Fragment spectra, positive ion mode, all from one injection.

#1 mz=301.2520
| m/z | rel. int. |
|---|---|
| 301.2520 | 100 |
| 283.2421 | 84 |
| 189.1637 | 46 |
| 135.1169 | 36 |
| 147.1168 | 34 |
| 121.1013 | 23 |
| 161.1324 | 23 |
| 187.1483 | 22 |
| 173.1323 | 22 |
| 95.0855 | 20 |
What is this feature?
Ion formula C21H33O+; adduct and structure open. Class: Steroids and steroid derivatives. Retention 6.1 min.
Peak assignments: 95.0855: C7H11+; 121.1013: C9H13+; 135.1169: C10H15+; 147.1168: C11H15+; 161.1324: C12H17+; 173.1323: C13H17+; 187.1483: C14H19+; 189.1637: C14H21+; 283.2421: C21H31+ (loss of H2O); 301.2520: C21H33O+ precursor

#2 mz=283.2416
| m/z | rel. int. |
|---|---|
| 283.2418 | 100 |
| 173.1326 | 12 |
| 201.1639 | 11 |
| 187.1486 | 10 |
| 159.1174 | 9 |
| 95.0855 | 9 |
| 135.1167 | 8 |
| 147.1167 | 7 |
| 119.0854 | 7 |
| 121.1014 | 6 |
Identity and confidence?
Ion formula C21H31+; adduct and structure open. Retention 6.1 min.
Candidates for C21H34O2 [M+H-2H2O]+, with the chance of each: C=CC1CCC2C3C(O)CC4CC(O)CCC4(C)C3CCC12C, p=0.16; C=CC1CCC2C3CCC4CC(O)CCC4(C)C3CC(O)C12C, p=0.09; not listed, p=0.75
Peak assignments: 95.0855: C7H11+; 119.0854: C9H11+; 121.1014: C9H13+; 135.1167: C10H15+; 147.1167: C11H15+; 159.1174: C12H15+; 173.1326: C13H17+; 187.1486: C14H19+ (loss of C7H12); 201.1639: C15H21+ (loss of C6H10); 283.2418: C21H31+ precursor

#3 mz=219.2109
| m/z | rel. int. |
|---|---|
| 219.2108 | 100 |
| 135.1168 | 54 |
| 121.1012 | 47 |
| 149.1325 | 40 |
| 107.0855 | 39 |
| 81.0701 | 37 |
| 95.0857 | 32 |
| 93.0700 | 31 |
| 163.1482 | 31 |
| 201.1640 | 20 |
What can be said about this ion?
Ion formula C16H27+; adduct and structure open. Retention 6.2 min.
Peak assignments: 81.0701: C6H9+; 93.0700: C7H9+; 95.0857: C7H11+; 107.0855: C8H11+; 121.1012: C9H13+ (loss of C7H14); 135.1168: C10H15+ (loss of C6H12); 149.1325: C11H17+ (loss of C5H10); 163.1482: C12H19+ (loss of C4H8); 219.2108: C16H27+ precursor

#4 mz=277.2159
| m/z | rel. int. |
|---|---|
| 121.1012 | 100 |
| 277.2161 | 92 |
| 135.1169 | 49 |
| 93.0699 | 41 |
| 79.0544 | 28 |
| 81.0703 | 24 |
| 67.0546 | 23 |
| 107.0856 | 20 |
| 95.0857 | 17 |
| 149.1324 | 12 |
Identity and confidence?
Ion formula C18H29O2+; adduct and structure open. Class: Fatty Acyls. Retention 6.2 min.
Peak assignments: 67.0546: C5H7+; 79.0544: C6H7+; 81.0703: C6H9+; 93.0699: C7H9+; 95.0857: C7H11+; 107.0856: C8H11+; 121.1012: C9H13+; 135.1169: C10H15+; 149.1324: C11H17+; 277.2161: C18H29O2+ precursor

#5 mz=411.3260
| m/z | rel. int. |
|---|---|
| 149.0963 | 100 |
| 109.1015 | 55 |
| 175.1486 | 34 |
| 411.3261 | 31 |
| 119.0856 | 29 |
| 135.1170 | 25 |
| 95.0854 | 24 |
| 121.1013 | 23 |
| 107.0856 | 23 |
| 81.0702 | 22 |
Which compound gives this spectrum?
Ion formula C28H43O2+; adduct and structure open. Retention 6.2 min.
Peak assignments: 81.0702: C6H9+; 95.0854: C7H11+; 107.0856: C8H11+; 109.1015: C8H13+; 119.0856: C9H11+; 121.1013: C9H13+; 135.1170: C10H15+; 149.0963: C10H13O+; 175.1486: C13H19+; 411.3261: C28H43O2+ precursor

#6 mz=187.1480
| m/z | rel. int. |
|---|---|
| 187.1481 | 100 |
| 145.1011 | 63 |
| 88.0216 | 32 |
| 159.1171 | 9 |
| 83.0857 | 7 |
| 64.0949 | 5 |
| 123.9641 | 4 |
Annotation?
Ion formula C14H19+; adduct and structure open. Retention 6.2 min.
Peak assignments: 83.0857: C6H11+; 145.1011: C11H13+ (loss of C3H6); 159.1171: C12H15+ (loss of C2H4); 187.1481: C14H19+ precursor

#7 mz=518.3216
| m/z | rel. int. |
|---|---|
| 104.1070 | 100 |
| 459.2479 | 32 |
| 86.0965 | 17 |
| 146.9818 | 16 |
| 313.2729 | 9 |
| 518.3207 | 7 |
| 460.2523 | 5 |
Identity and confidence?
LPC 16:0, C24H50NO7P, [M+Na]+ (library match). Retention 6.3 min.
Peak assignments: 86.0965: C5H12N+; 104.1070: C5H14NO+; 146.9818: C2H5NaO4P+; 313.2729: C19H37O3+; 459.2479: C21H41NaO7P+ (loss of C3H9N); 518.3207: C24H50NNaO7P+ precursor

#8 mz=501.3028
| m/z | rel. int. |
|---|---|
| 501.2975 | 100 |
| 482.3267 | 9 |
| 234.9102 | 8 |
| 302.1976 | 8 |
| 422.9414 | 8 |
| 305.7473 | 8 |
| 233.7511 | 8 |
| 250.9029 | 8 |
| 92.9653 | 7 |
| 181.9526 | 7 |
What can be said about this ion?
Unassigned. Retention 6.3 min.

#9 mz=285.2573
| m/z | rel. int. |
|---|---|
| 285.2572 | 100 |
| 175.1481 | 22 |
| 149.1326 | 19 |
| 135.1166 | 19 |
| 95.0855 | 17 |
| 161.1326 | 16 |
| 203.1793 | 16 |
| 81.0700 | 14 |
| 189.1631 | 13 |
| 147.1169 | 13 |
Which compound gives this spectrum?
Ion formula C21H33+; adduct and structure open. Retention 6.3 min.
Candidates, with the chance of each: pregnanediol, CC(O)C1CCC2C3CCC4CC(O)CCC4(C)C3CCC12C as [M+H-2H2O]+, p=0.46; 5alpha-pregnene-3beta-ol, C=CC1CCC2C3CCC4CC(O)CCC4(C)C3CCC12C as [M+H-H2O]+, p=0.04; not listed, p=0.50
Peak assignments: 81.0700: C6H9+; 95.0855: C7H11+; 135.1166: C10H15+; 147.1169: C11H15+; 149.1326: C11H17+; 161.1326: C12H17+; 175.1481: C13H19+; 189.1631: C14H21+ (loss of C7H12); 203.1793: C15H23+ (loss of C6H10); 285.2572: C21H33+ precursor

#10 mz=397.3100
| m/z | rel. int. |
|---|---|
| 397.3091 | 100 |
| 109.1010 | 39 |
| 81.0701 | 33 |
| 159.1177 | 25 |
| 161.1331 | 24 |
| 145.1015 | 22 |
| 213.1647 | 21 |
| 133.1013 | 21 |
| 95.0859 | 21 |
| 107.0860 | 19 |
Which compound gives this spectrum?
Ion formula C27H41O2+; adduct and structure open. Class: Steroids and steroid derivatives. Retention 6.3 min.
Candidates, with the chance of each: 3beta,7alpha-Dihydroxy-5-cholestenoate, CC(CCCC(C)C1CCC2C3C(O)C=C4CC(O)CCC4(C)C3CCC12C)C(=O)O as [M+H-2H2O]+, p=0.22; CC(CCCC(C)C1CCC2C3C=CC4=CC(O)CCC4(C)C3CCC12C)C(=O)O as [M+H-H2O]+, p=0.04; 3beta,4beta-dihydroxycholest-5-en-26-oate, CC(CCCC(C)C1CCC2C3CC=C4C(O)C(O)CCC4(C)C3CCC12C)C(=O)O as [M+H-2H2O]+, p=0.04; not listed, p=0.70
Peak assignments: 81.0701: C6H9+; 95.0859: C7H11+; 107.0860: C8H11+; 109.1010: C8H13+; 133.1013: C10H13+; 145.1015: C11H13+; 159.1177: C12H15+; 161.1331: C12H17+; 213.1647: C16H21+; 397.3091: C27H41O2+ precursor

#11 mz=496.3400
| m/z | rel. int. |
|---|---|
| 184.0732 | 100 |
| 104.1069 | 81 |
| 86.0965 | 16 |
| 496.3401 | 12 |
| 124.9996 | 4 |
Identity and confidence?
[M+H]+ of LPC 16:0, C24H50NO7P (rule-based lipid annotation). Retention 6.3 min.
Peak assignments: 86.0965: C5H12N+; 104.1069: C5H14NO+; 124.9996: C2H6O4P+; 184.0732: C5H15NO4P+; 496.3401: C24H51NO7P+ precursor

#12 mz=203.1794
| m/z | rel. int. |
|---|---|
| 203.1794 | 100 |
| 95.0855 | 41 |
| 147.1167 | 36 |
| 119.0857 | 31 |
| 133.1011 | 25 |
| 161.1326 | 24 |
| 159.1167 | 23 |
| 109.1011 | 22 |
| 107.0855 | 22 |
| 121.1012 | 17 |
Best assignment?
Ion formula C15H23+; adduct and structure open. Retention 6.3 min.
Peak assignments: 95.0855: C7H11+; 107.0855: C8H11+ (loss of C7H12); 109.1011: C8H13+ (loss of C7H10); 119.0857: C9H11+ (loss of C6H12); 121.1012: C9H13+ (loss of C6H10); 133.1011: C10H13+ (loss of C5H10); 147.1167: C11H15+ (loss of C4H8); 159.1167: C12H15+ (loss of C3H8); 161.1326: C12H17+ (loss of C3H6); 203.1794: C15H23+ precursor

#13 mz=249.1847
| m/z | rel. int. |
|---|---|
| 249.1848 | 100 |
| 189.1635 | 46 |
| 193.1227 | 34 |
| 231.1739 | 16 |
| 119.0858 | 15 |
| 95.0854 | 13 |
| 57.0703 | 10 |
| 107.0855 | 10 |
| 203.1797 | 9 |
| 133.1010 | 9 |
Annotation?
Ion formula C16H25O2+; adduct and structure open. Retention 6.3 min.
Candidates for C16H24O2 [M+H]+, with the chance of each: CC1(C)CCCC2(C)C3CC(=O)OCC3=CCC12, p=0.20; CC1(C)CCCC2(C)C1=CCC1(C)OC(=O)CC12, p=0.16; CC1(C)CCCC23CC24CC(=O)OC4(C)CCC13, p=0.04; C=C1C2CCC(CC(=O)O)C23CCC(C3)C1(C)C, p=0.03; not listed, p=0.57
Peak assignments: 57.0703: C4H9+; 95.0854: C7H11+; 107.0855: C8H11+; 119.0858: C9H11+; 133.1010: C10H13+; 189.1635: C14H21+ (loss of C2H4O2); 193.1227: C12H17O2+ (loss of C4H8); 203.1797: C15H23+ (loss of CH2O2); 231.1739: C16H23O+ (loss of H2O); 249.1848: C16H25O2+ precursor

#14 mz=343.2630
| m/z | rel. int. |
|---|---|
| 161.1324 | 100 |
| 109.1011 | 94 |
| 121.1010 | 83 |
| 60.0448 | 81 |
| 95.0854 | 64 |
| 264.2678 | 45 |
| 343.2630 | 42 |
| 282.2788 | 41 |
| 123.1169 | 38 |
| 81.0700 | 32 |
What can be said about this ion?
Ion formula C23H35O2+; adduct and structure open. Retention 6.4 min.
Peak assignments: 81.0700: C6H9+; 95.0854: C7H11+; 109.1011: C8H13+; 121.1010: C9H13+; 123.1169: C9H15+; 161.1324: C12H17+; 343.2630: C23H35O2+ precursor

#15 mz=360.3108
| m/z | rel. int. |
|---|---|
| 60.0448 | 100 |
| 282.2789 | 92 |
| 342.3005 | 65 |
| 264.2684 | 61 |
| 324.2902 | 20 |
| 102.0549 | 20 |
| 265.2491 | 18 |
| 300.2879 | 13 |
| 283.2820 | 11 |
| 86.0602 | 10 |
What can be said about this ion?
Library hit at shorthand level: Cer 20:0;O3 | C20H41NO4 | [M+H]+. Sum composition; the individual chains are not resolved. Class: ceramide. Retention 6.4 min.
Peak assignments: 60.0448: C2H6NO+; 86.0602: C4H8NO+; 102.0549: C4H8NO2+; 264.2684: C18H34N+ (loss of C2H8O4); 282.2789: C18H36NO+ (loss of C2H6O3); 324.2902: C20H38NO2+ (loss of 2 H2O); 342.3005: C20H40NO3+ (loss of H2O)

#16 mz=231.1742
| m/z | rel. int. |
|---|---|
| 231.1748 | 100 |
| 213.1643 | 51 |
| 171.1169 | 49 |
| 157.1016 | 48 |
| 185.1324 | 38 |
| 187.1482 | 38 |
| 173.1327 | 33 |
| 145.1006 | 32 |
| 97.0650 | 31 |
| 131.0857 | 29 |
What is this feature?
Ion formula C16H23O+; adduct and structure open. Retention 6.4 min.
Peak assignments: 97.0650: C6H9O+; 131.0857: C10H11+; 145.1006: C11H13+ (loss of C5H10O); 157.1016: C12H13+ (loss of C4H10O); 171.1169: C13H15+ (loss of C3H8O); 173.1327: C13H17+ (loss of C3H6O); 185.1324: C14H17+ (loss of C2H6O); 187.1482: C14H19+ (loss of C2H4O); 213.1643: C16H21+ (loss of H2O); 231.1748: C16H23O+ precursor

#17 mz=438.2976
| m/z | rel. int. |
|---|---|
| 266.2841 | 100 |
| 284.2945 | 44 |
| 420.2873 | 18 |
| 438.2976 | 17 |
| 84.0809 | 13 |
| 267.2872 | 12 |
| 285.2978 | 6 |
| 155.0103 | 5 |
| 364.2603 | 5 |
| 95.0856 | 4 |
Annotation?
Tentative: LPE O-16:1 (C21H44NO6P, [M+H]+). Double-bond position and branching are not determined. Class: ether lysophosphatidylethanolamine. Retention 6.4 min.
Peak assignments: 84.0809: C5H10N+; 95.0856: C7H11+; 155.0103: C3H8O5P+; 266.2841: C18H36N+; 284.2945: C18H38NO+; 364.2603: C18H39NO4P+ (loss of C3H6O2); 420.2873: C21H43NO5P+ (loss of H2O); 438.2976: C21H45NO6P+ precursor

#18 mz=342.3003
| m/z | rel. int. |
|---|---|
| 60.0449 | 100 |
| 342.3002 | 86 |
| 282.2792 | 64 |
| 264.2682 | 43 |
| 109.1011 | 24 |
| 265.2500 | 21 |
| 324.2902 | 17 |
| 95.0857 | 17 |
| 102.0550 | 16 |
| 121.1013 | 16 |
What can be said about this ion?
Ion formula C20H40NO3+; adduct and structure open. Retention 6.4 min.
Peak assignments: 60.0449: C2H6NO+; 95.0857: C7H11+; 102.0550: C4H8NO2+; 109.1011: C8H13+; 121.1013: C9H13+; 264.2682: C18H34N+ (loss of C2H6O3); 282.2792: C18H36NO+ (loss of C2H4O2); 324.2902: C20H38NO2+ (loss of H2O); 342.3002: C20H40NO3+ precursor

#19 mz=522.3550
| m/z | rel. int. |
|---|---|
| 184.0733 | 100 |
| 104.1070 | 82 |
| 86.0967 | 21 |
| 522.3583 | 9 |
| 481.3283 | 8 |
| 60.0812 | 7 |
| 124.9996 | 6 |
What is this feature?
LPC 18:1, C26H52NO7P, [M+H]+; lysophosphatidylcholine by its class-specific fragments. Retention 6.4 min.
Peak assignments: 60.0812: C3H10N+; 86.0967: C5H12N+; 104.1070: C5H14NO+; 124.9996: C2H6O4P+; 184.0733: C5H15NO4P+; 481.3283: C24H50O7P+ (loss of C2H3N); 522.3583: C26H53NO7P+ precursor

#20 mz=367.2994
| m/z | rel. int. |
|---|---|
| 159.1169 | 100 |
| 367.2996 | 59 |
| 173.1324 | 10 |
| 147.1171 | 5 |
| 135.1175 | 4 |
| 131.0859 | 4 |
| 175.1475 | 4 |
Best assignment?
Ion formula probably C26H39O+. Retention 6.4 min.
Peak assignments: 131.0859: C10H11+; 135.1175: C10H15+; 147.1171: C11H15+; 159.1169: C12H15+; 173.1324: C13H17+; 175.1475: C13H19+; 367.2996: C26H39O+ precursor

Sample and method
Species: Rattus norvegicus
MS platform: Q Exactive
Method: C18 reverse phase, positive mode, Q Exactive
Material: cecum
Extract: 50% MeOH
Setting: site MI
Title: CMI - SEED - Cecum Metabolomics
Accession: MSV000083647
